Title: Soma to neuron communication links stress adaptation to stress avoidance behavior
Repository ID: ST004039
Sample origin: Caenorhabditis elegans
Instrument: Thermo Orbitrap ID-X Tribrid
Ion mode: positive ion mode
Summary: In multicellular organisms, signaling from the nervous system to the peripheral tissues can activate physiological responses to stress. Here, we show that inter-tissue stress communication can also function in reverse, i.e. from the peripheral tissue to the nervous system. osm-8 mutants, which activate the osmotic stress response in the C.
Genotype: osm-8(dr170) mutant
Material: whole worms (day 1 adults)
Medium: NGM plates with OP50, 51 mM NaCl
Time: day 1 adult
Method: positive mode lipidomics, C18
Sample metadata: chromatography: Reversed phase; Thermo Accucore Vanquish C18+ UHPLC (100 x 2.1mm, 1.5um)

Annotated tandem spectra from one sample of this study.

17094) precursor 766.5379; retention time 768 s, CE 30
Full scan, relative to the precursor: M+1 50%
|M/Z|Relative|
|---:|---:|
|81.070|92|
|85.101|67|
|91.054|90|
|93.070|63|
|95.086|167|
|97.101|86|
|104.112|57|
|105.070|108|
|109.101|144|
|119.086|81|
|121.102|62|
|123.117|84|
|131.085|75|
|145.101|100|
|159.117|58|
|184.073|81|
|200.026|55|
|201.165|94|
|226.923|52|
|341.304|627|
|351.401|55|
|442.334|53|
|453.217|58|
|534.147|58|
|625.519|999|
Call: The ion is C43H77NO8P+. Class: Glycerophospholipids. Confidence 1.00.
Peaks:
625.519 = C41H69O4+
341.304 = C21H41O3+
184.073 = C5H15NO4P+
159.117 = C12H15+
145.101 = C11H13+
131.085 = C10H11+
123.117 = C9H15+
121.102 = C9H13+
119.086 = C9H11+
109.101 = C8H13+
105.070 = C8H9+
97.101 = C7H13+
95.086 = C7H11+
93.070 = C7H9+
91.054 = C7H7+
85.101 = C6H13+
81.070 = C6H9+

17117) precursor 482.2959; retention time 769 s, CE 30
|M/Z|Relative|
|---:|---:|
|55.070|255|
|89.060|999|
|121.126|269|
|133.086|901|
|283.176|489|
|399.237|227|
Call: The ion is C22H44NO10+. Confidence 0.95.
Peaks:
399.237 = C21H35O7+ loss of CH9NO3
133.086 = C6H13O3+
89.060 = C4H9O2+

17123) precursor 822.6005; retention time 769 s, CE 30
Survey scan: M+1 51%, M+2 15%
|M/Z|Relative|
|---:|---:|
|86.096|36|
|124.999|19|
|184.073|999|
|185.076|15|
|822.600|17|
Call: Best ion formula, uncertain: C47H85NO8P+.
Peaks:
822.600 = precursor
184.073 = C5H15NO4P+

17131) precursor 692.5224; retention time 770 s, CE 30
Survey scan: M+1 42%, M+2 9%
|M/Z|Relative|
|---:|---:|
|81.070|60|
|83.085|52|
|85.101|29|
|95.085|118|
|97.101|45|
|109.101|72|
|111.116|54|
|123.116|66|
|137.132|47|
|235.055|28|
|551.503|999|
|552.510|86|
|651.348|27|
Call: PE 32:0, C37H74NO8P, [M+H]+; phosphatidylethanolamine by its class-specific fragments.
Peaks:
551.503 = C35H67O4+
137.132 = C10H17+
123.116 = C9H15+
111.116 = C8H15+
109.101 = C8H13+
97.101 = C7H13+
95.085 = C7H11+
83.085 = C6H11+
81.070 = C6H9+

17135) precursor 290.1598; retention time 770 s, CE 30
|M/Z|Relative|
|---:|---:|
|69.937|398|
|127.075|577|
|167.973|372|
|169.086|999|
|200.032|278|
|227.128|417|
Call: C13H24NO6+; most likely C13H20O6 as [M+NH4]+. No structure assigned. Confidence 0.91.
Peaks:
227.128 = C12H19O4+ loss of CH5NO2
169.086 = C9H13O3+
127.075 = C7H11O2+

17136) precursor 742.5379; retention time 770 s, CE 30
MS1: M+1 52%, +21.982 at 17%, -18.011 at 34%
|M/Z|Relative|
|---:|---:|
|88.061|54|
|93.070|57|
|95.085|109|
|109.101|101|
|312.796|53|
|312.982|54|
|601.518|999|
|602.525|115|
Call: Fragments are those of a phosphatidylethanolamine. Mass fits PE 36:3, C41H76NO8P, as [M+H]+.
Peaks:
602.525 = C35H73NO4P+
601.518 = C39H69O4+
109.101 = C8H13+
95.085 = C7H11+
93.070 = C7H9+

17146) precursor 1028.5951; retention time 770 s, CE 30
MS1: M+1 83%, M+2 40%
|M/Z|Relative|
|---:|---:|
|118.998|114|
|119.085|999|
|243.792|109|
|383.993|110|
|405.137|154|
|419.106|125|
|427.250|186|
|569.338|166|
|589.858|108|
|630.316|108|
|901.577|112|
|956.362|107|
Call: Unassigned.

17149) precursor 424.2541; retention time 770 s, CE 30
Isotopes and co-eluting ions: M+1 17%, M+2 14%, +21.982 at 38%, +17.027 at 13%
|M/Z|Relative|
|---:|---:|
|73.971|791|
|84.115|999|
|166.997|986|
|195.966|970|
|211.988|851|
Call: Not annotated.

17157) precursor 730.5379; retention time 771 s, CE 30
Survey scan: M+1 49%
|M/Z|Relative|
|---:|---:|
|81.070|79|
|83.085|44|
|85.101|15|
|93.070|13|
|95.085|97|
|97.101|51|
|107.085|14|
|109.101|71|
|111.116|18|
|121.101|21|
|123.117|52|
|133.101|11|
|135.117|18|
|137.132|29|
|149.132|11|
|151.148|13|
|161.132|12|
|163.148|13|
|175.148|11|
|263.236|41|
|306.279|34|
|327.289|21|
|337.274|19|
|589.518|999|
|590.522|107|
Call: phosphatidylethanolamine; PE 35:2; C40H76NO8P; [M+H]+.
Peaks:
589.518 = C38H69O4+
263.236 = C18H31O+
123.117 = C9H15+
109.101 = C8H13+
97.101 = C7H13+
95.085 = C7H11+
83.085 = C6H11+
81.070 = C6H9+

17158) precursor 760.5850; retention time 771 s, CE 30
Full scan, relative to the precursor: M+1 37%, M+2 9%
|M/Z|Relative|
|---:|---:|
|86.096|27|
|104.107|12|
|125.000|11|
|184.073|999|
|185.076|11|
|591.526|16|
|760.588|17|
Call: [M+H]+ of PC 34:1, C42H82NO8P (rule-based lipid annotation).
Peaks:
760.588 = precursor
184.073 = C5H15NO4P+

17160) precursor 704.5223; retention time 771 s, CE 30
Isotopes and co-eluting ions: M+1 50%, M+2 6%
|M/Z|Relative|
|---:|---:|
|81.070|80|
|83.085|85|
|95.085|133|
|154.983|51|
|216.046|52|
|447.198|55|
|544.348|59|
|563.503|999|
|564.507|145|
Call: Lipid: PE 33:1 (C38H74NO8P, [M+H]+).
Peaks:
563.503 = C36H67O4+
95.085 = C7H11+
83.085 = C6H11+
81.070 = C6H9+

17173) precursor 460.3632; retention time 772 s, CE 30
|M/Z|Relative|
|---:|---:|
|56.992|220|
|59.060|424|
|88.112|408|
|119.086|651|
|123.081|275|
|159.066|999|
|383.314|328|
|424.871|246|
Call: The ion is C25H50NO6+. Confidence 0.96.
Peaks:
383.314 = C23H43O4+ loss of C2H7NO2
159.066 = C7H11O4+
123.081 = C8H11O+
119.086 = C9H11+

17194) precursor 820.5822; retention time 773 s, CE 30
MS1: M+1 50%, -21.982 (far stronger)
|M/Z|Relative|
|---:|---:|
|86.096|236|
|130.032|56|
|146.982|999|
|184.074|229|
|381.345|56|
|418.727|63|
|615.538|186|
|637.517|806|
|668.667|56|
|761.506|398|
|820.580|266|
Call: Best ion formula, uncertain: C45H84NNaO8P+.
Peaks:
820.580 = precursor
761.506 = C42H75NaO8P+ loss of C3H9N
615.538 = C43H69NO+•
146.982 = C2H5NaO4P+
86.096 = C5H12N+

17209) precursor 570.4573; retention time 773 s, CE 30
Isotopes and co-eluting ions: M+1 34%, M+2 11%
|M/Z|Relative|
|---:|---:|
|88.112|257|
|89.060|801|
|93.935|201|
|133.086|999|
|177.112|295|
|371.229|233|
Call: The ion is C29H64NO9+. Class: Organooxygen compounds. Confidence 0.97.
Peaks:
177.112 = C8H17O4+
133.086 = C6H13O3+
89.060 = C4H9O2+

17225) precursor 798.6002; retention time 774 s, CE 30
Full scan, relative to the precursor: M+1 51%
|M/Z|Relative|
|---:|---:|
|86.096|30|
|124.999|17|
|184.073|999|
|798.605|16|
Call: Best ion formula, uncertain: C45H85NO8P+.
Peaks:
798.605 = precursor
184.073 = C5H15NO4P+

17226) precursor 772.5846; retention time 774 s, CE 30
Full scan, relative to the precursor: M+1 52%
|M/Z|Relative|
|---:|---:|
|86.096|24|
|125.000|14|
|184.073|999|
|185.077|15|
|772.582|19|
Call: C43H83NO8P+; most likely C43H82NO8P as [M+H]+. No structure assigned. Class: Glycerophospholipids. Confidence 0.99.
Peaks:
772.582 = precursor
184.073 = C5H15NO4P+

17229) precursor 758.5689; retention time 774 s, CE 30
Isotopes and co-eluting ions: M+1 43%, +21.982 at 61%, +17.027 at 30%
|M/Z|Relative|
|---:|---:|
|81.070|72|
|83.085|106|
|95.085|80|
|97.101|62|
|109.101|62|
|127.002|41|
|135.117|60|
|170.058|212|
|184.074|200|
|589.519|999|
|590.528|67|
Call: C42H81NO8P+; most likely C42H80NO8P as [M+H]+. No structure assigned. Class: Glycerophospholipids. Confidence 1.00.
Peaks:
589.519 = C38H69O4+
184.074 = C5H15NO4P+
170.058 = C4H13NO4P+
135.117 = C10H15+
127.002 = C5H3O4+
109.101 = C8H13+
97.101 = C7H13+
95.085 = C7H11+
83.085 = C6H11+
81.070 = C6H9+
Candidates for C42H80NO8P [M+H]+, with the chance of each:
CCCCCCCC=CCCCCCCCC(=O)OCC(COP(=O)(O)OCCN(C)C)OC(=O)CCCCCCCC=CCCCCCCCC (in silico): 0.08
PE-NMe2(20:2(11Z,14Z)/15:0), CCCCCC=CCC=CCCCCCCCCCC(=O)OCC(COP(=O)(O)OCCN(C)C)OC(=O)CCCCCCCCCCCCCC: 0.04
CCCCCCCC=CCCCCCCCC(=O)OC(COC(=O)CCCCCCCC=CCCCCCCCC)COP(=O)(O)OCCN(C)C (in silico): 0.03
not listed: 0.85

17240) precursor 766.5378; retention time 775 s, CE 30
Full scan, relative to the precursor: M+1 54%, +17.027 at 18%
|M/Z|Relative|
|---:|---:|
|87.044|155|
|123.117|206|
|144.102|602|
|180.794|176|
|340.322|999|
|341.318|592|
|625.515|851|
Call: PE 38:5, C43H76NO8P, [M+H]+; phosphatidylethanolamine by its class-specific fragments.
Peaks:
144.102 = C7H14NO2+
123.117 = C9H15+
87.044 = C4H7O2+
